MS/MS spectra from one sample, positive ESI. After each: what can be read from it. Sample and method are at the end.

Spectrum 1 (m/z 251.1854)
99.0807 (6) C6H11O+
115.0752 (4) C6H11O2+
117.0912 (100) C6H13O2+
175.1331 (12) C9H19O3+ (loss of C3H8O2)
233.1143 (3)
251.1867 (16) precursor
Result: Likely formula C12H26O5 ([M+H]+, ion C12H27O5+). Class: Organooxygen compounds. Confidence 0.97. It comes off at 277 s.
Possible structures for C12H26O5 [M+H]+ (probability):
CC(O)COCC(C)OC(C)COCC(C)O, p=0.29
Tetrapropylene glycol, CC(O)COC(C)COC(C)COC(C)CO, p=0.18
CC(O)COC(C)COCC(C)OCC(C)O, p=0.17
1-[2-[2-(2-hydroxypropoxy)propoxy]propoxy]propan-2-ol, CC(O)COCC(C)OCC(C)OCC(C)O, p=0.09
3-[3-[3-(3-hydroxypropoxy)propoxy]propoxy]propan-1-ol, OCCCOCCCOCCCOCCCO, p=0.09
none of these, p=0.18

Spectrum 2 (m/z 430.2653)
85.0650 (16) C5H9O+
87.0443 (16) C4H7O2+
89.0599 (54) C4H9O2+
113.0599 (10) C6H9O2+
127.0755 (100) C7H11O2+
129.0910 (14) C7H13O2+
133.0860 (36) C6H13O3+
157.0862 (58) C8H13O3+
177.1122 (12) C8H17O4+
201.1120 (35) C10H17O4+
219.1230 (13) C10H19O5+
263.1493 (9)
307.1762 (14)
349.1278 (11)
377.1182 (9)
377.1633 (12)
395.1293 (17)
395.2270 (50) C18H35O9+ (loss of H2O + NH3)
Result: Likely formula C18H36O10 ([M+NH4]+, ion C18H40NO10+). Confidence 0.97. It comes off at 277 s.

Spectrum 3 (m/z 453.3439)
83.0857 (3) C6H11+
100.1121 (34) C6H14N+
111.0441 (3) C6H7O2+
127.0866 (2) C6H11N2O+
128.0706 (3) C6H10NO2+
139.0866 (5) C7H11N2O+
182.1541 (11) C11H20NO+
209.1651 (35) C12H21N2O+
210.1490 (31) C12H20NO2+
226.1916 (13) C12H24N3O+
227.1756 (2) C12H23N2O2+
228.1595 (3) C12H22NO3+
326.2803 (6) C18H36N3O2+
335.2437 (2) C18H31N4O2+
336.2282 (11) C18H30N3O3+
417.3232 (2) C24H41N4O2+ (loss of 2 H2O)
435.3334 (36) C24H43N4O3+ (loss of H2O)
453.3440 (100) precursor
Result: Ion formula C24H45N4O4+; adduct and structure open. Confidence 1.00. It comes off at 278 s.

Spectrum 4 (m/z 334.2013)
93.0700 (5) C7H9+
107.0858 (4) C8H11+
109.0651 (2) C7H9O+
121.0645 (3) C8H9O+
139.0757 (9) C8H11O2+
141.0552 (2) C7H9O3+
153.0913 (3) C9H13O2+
179.1068 (7) C11H15O2+
195.1386 (3) C12H19O2+
197.1172 (7) C11H17O3+
235.1701 (2) C15H23O2+ (loss of C4H5NO2)
253.1071 (2)
281.1033 (3)
299.1115 (4)
316.1607 (5)
316.1941 (5)
316.2293 (2)
334.2014 (100) precursor
Result: Ion formula C19H28NO4+; adduct and structure open. Confidence 0.99. It comes off at 279 s.

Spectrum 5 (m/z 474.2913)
87.0443 (8) C4H7O2+
89.0599 (21) C4H9O2+
103.0391 (52) C4H7O3+
103.0755 (8) C5H11O2+
117.0548 (100) C5H9O3+
127.0755 (35) C7H11O2+
133.0861 (17) C6H13O3+
147.0655 (6) C6H11O4+
157.0862 (8) C8H13O3+
161.0813 (10) C7H13O4+
201.1129 (4)
239.1493 (7) C10H23O6+
351.2038 (4)
393.1562 (4)
421.1477 (4)
439.1627 (4)
439.2520 (4)
447.3491 (4)
Result: Likely formula C20H40O11 ([M+NH4]+, ion C20H44NO11+). Confidence 0.98. It comes off at 280 s.

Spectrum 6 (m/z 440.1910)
253.1222 (23)
267.1377 (26) C18H19O2+
299.1274 (24) C18H19O4+
313.1435 (48) C19H21O4+
327.1236 (24) C19H19O5+
331.1551 (28) C19H23O5+
341.1382 (48) C20H21O5+ (loss of CH9NO4)
341.1761 (26)
345.1339 (25) C19H21O6+ (loss of C2H9NO3)
359.1120 (27) C19H19O7+ (loss of C2H11NO2)
359.1501 (74) C20H23O6+ (loss of CH7NO3)
369.1326 (30) C21H21O6+ (loss of H9NO3)
377.1646 (36)
387.1413 (93)
387.1914 (35)
405.1153 (31)
405.1566 (100) C21H25O8+ (loss of H2O + NH3)
423.1688 (59)
Result: Likely formula C21H26O9 ([M+NH4]+, ion C21H30NO9+). Confidence 0.93. It comes off at 283 s.

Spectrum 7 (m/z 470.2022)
189.0913 (28) C12H13O2+
255.1380 (26) C17H19O2+
299.1269 (29)
311.1269 (28) C19H19O4+
325.1444 (32) C20H21O4+
329.1380 (29) C19H21O5+
343.1546 (37) C20H23O5+
353.1383 (34) C21H21O5+
357.1329 (33) C20H21O6+
371.1501 (65) C21H23O6+ (loss of CH9NO4)
375.1449 (27) C20H23O7+ (loss of C2H9NO3)
389.1213 (30)
389.1627 (65)
399.1418 (58)
407.1771 (40)
417.1540 (100) C22H25O8+ (loss of 2 H2O + NH3)
435.1697 (88)
453.1798 (51)
Result: Likely formula C22H28O10 ([M+NH4]+, ion C22H32NO10+). Confidence 0.93. It comes off at 284 s.

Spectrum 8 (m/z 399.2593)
81.0702 (30) C6H9+
87.0443 (23) C4H7O2+
89.0599 (94) C4H9O2+
99.0444 (9) C5H7O2+
99.0806 (47) C6H11O+
107.0858 (7) C8H11+
123.0806 (6) C8H11O+
133.0861 (100) C6H13O3+
143.1069 (44) C8H15O2+
151.0966 (11) C6H15O4+
187.1332 (9) C10H19O3+
215.1073 (6) C14H15O2+
231.1583 (8)
249.1696 (7) C12H25O5+
317.1386 (8)
335.1491 (7)
364.1450 (8)
382.1562 (6)
Result: Likely formula C18H38O9 ([M+H]+, ion C18H39O9+). Confidence 0.93. It comes off at 285 s.

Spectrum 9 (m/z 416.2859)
81.0702 (36) C6H9+
83.0857 (8) C6H11+
87.0442 (26) C4H7O2+
89.0599 (82) C4H9O2+
99.0806 (55) C6H11O+
133.0861 (100) C6H13O3+
143.1069 (77) C8H15O2+
151.0969 (12) C6H15O4+
187.1332 (27) C10H19O3+
231.1597 (10)
249.1698 (14)
293.1960 (13)
317.1387 (9)
335.1496 (11)
353.1602 (9)
363.1440 (15)
381.1562 (15)
399.2593 (41) C18H39O9+ (loss of NH3)
Result: Likely formula C18H38O9 ([M+NH4]+, ion C18H42NO9+). Class: Organooxygen compounds. Confidence 0.99. It comes off at 285 s.

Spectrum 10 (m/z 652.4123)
87.0442 (15) C4H7O2+
89.0599 (100) C4H9O2+
131.0704 (4) C6H11O3+
133.0861 (72) C6H13O3+
175.0964 (3) C8H15O4+
177.1125 (21) C8H17O4+
221.1378 (3) C10H21O5+
635.3853 (4) C28H59O15+ (loss of NH3)
Result: C28H58O15, [M+NH4]+: HO-PEG14-OH or an isomer (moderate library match). OCCOCCOCCOCCOCCOCCOCCOCCOCCOCCOCCOCCOCCOCCO. It comes off at 285 s.

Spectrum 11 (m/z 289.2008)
83.0858 (12) C6H11+
93.0700 (8) C7H9+
107.0857 (42) C8H11+
109.1014 (7) C8H13+
121.1013 (7) C9H13+
123.1170 (60) C9H15+
125.0962 (18) C8H13O+
133.1014 (8) C10H13+
139.0752 (10) C8H11O2+
149.1326 (12) C11H17+
151.1120 (25) C10H15O+
153.0912 (84) C9H13O2+
163.1482 (10) C12H19+
169.1225 (100) C10H17O2+
179.1068 (18)
195.1383 (13) C12H19O2+ (loss of C3H10O3)
209.1540 (16) C13H21O2+ (loss of C2H8O3)
215.1278 (13) C11H19O4+ (loss of C4H10O)
Result: Likely formula C15H28O5 ([M+H]+, ion C15H29O5+). Confidence 0.92. It comes off at 285 s.

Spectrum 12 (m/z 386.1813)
89.0598 (29) C4H9O2+
133.0861 (22) C6H13O3+
182.1542 (28) C11H20NO+
210.1491 (100) C12H20NO2+
242.1759 (17) C13H24NO3+
250.1553 (20)
259.1331 (20) C16H19O3+
259.2011 (20)
277.1431 (16) C16H21O4+
287.1280 (28) C17H19O4+ (loss of CH9NO4)
305.1382 (40) C17H21O5+ (loss of CH7NO3)
323.1493 (31) C17H23O6+ (loss of CH5NO2)
333.1330 (52) C18H21O6+ (loss of 2 H2O + NH3)
333.1705 (17)
337.2126 (30)
351.1438 (64) C18H23O7+ (loss of H2O + NH3)
369.1562 (37) C18H25O8+ (loss of NH3)
369.2377 (31)
Result: Ion formula C18H28NO8+; adduct and structure open. Confidence 1.00. It comes off at 287 s.

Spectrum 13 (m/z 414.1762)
89.0599 (42) C4H9O2+
99.0443 (23) C5H7O2+
117.0547 (100) C5H9O3+
133.0862 (26) C6H13O3+
273.1122 (23) C16H17O4+
287.1280 (31) C17H19O4+
305.1385 (24) C17H21O5+
315.1225 (47) C18H19O5+ (loss of CH9NO4)
315.1590 (31)
333.1333 (61) C18H21O6+ (loss of CH7NO3)
333.1703 (26)
343.1534 (23)
351.1440 (41) C18H23O7+ (loss of CH5NO2)
361.1280 (51) C19H21O7+ (loss of 2 H2O + NH3)
361.1658 (41)
379.1392 (77) C19H23O8+ (loss of H2O + NH3)
379.1768 (36)
397.1472 (48)
Result: Likely formula C19H24O9 ([M+NH4]+, ion C19H28NO9+). Confidence 0.91. It comes off at 291 s.

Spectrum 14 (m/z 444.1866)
87.0443 (100) C4H7O2+
89.0599 (71) C4H9O2+
99.0442 (40) C5H7O2+
117.0547 (39) C5H9O3+
133.0862 (46) C6H13O3+
299.1274 (25) C18H19O4+
303.1222 (27) C17H19O5+
317.1381 (35) C18H21O5+
327.1231 (29) C19H19O5+
345.1337 (44) C19H21O6+ (loss of CH9NO4)
349.1284 (30) C18H21O7+ (loss of C2H9NO3)
363.1443 (56) C19H23O7+ (loss of CH7NO3)
373.1257 (28)
381.1554 (40) C19H25O8+ (loss of CH5NO2)
391.1339 (59)
391.1845 (39) C17H29NO9+•
409.1459 (79)
427.1556 (31)
Result: Ion formula C20H30NO10+; adduct and structure open. Confidence 1.00. It comes off at 292 s.

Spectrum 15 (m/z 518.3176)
85.0651 (7) C5H9O+
87.0442 (12) C4H7O2+
89.0599 (57) C4H9O2+
103.0391 (28) C4H7O3+
117.0547 (54) C5H9O3+
127.0755 (100) C7H11O2+
129.0912 (7) C7H13O2+
133.0861 (53) C6H13O3+
157.0863 (31) C8H13O3+
161.0813 (7) C7H13O4+
177.1125 (11) C8H17O4+
201.1119 (18) C10H17O4+
239.1489 (13) C10H23O6+
245.1394 (9) C12H21O5+
263.1498 (8) C12H23O6+
307.1752 (8)
439.2556 (8) C20H39O10+ (loss of C2H9NO2)
483.2805 (25) C22H43O11+ (loss of H2O + NH3)
Result: Likely formula C22H44O12 ([M+NH4]+, ion C22H48NO12+). Confidence 0.93. It comes off at 293 s.

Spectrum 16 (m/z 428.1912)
141.0548 (22) C7H9O3+
181.0497 (30) C9H9O4+
215.1068 (22) C14H15O2+
241.1229 (25)
255.1375 (21) C17H19O2+
287.1281 (25) C17H19O4+
301.1427 (34) C18H21O4+
315.1223 (27) C18H19O5+
329.1381 (52) C19H21O5+ (loss of CH9NO4)
333.1338 (26) C18H21O6+ (loss of C2H9NO3)
347.1492 (68) C19H23O6+ (loss of CH7NO3)
357.1332 (31) C20H21O6+ (loss of H9NO3)
365.1199 (22)
365.1604 (34) C19H25O7+ (loss of CH5NO2)
375.1431 (79) C20H23O7+ (loss of 2 H2O + NH3)
393.1555 (100) C20H25O8+ (loss of H2O + NH3)
411.1686 (38)
428.1861 (22)
Result: Likely formula C20H26O9 ([M+NH4]+, ion C20H30NO9+). Confidence 0.95. It comes off at 295 s.

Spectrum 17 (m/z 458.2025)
99.0440 (26) C5H7O2+
215.1075 (25) C14H15O2+
271.1331 (28)
299.1277 (32) C18H19O4+
313.1430 (34) C19H21O4+
317.1379 (29) C18H21O5+
331.1543 (39) C19H23O5+
341.1385 (30) C20H21O5+
345.1342 (35) C19H21O6+
359.1497 (63) C20H23O6+ (loss of CH9NO4)
363.1450 (34) C19H23O7+ (loss of C2H9NO3)
377.1212 (31)
377.1603 (67) C20H25O7+ (loss of CH7NO3)
387.1408 (40)
395.1756 (37)
405.1554 (100) C21H25O8+ (loss of 2 H2O + NH3)
423.1683 (81)
441.1747 (32) C21H29O10+ (loss of NH3)
Result: Likely formula C21H28O10 ([M+NH4]+, ion C21H32NO10+). Confidence 0.94. It comes off at 296 s.

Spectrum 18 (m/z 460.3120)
81.0701 (30) C6H9+
83.0857 (6) C6H11+
87.0442 (24) C4H7O2+
89.0599 (100) C4H9O2+
99.0442 (6) C5H7O2+
99.0806 (54) C6H11O+
107.0703 (6) C4H11O3+
133.0861 (71) C6H13O3+
143.1068 (46) C8H15O2+
151.0967 (6) C6H15O4+
177.1124 (16) C8H17O4+
187.1331 (33) C10H19O3+
195.1229 (10) C8H19O5+
231.1593 (9) C12H23O4+
249.1699 (9) C12H25O5+
293.1958 (5)
337.2223 (9)
443.2853 (32) C20H43O10+ (loss of NH3)
Result: Likely formula C20H42O10 ([M+NH4]+, ion C20H46NO10+). Class: Organooxygen compounds. Confidence 0.99. It comes off at 296 s.

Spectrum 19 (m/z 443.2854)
81.0701 (30) C6H9+
83.0494 (6) C5H7O+
87.0442 (24) C4H7O2+
89.0598 (100) C4H9O2+
95.0491 (6) C6H7O+
99.0443 (7) C5H7O2+
99.0805 (47) C6H11O+
119.0857 (6) C9H11+
123.0806 (7) C8H11O+
133.0860 (92) C6H13O3+
135.0805 (6) C9H11O+
143.1067 (38) C8H15O2+
151.0969 (8) C6H15O4+
177.1123 (12) C8H17O4+
187.1332 (14) C10H19O3+
241.1228 (6) C16H17O2+
362.1692 (8)
408.1721 (9)
Result: Likely formula C20H42O10 ([M+H]+, ion C20H43O10+). Confidence 0.94. It comes off at 297 s.
Possible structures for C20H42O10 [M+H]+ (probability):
CCC(CO)(COCCOCCOCCO)COCCOCCOCCOCCO (in silico), p=0.08
CCC(COCCOCCO)(COCCOCCO)COCCOCCOCCO, p=0.07
CCC(O)COCCOCCOCCOCCOCCOCCOCCOCCO, p=0.04
OCCOCCOCCOCCOCCCCC(O)COCCOCCOCCO (in silico), p=0.03
none of these, p=0.78

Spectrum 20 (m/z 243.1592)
81.0702 (23) C6H9+
85.0650 (100) C5H9O+
93.0700 (24) C7H9+
95.0857 (59) C7H11+
97.0649 (17) C6H9O+
107.0857 (26) C8H11+
109.0653 (17) C7H9O+
111.0442 (18) C6H7O2+
119.0858 (27) C9H11+
121.1010 (22) C9H13+
123.0806 (31) C8H11O+
125.0598 (16) C7H9O2+
133.1013 (17) C10H13+
151.0755 (53)
161.1326 (23) C12H17+ (loss of CH6O4)
189.1273 (20) C13H17O+ (loss of 3 H2O)
207.1382 (85) C13H19O2+ (loss of 2 H2O)
225.1487 (72) C13H21O3+ (loss of H2O)
Result: Likely formula C13H22O4 ([M+H]+, ion C13H23O4+). Confidence 0.94. It comes off at 297 s.

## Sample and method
Organism listed for the study: Coral reef
Preparation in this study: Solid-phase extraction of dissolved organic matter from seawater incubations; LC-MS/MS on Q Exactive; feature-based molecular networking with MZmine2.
Material: seawater exudate (dissolved organic matter)
Setting: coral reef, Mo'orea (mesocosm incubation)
Study: IIN - Coral Reef Metabolites Moorea
Keywords: GNPS, iin, coral reef, Moorea
Accession: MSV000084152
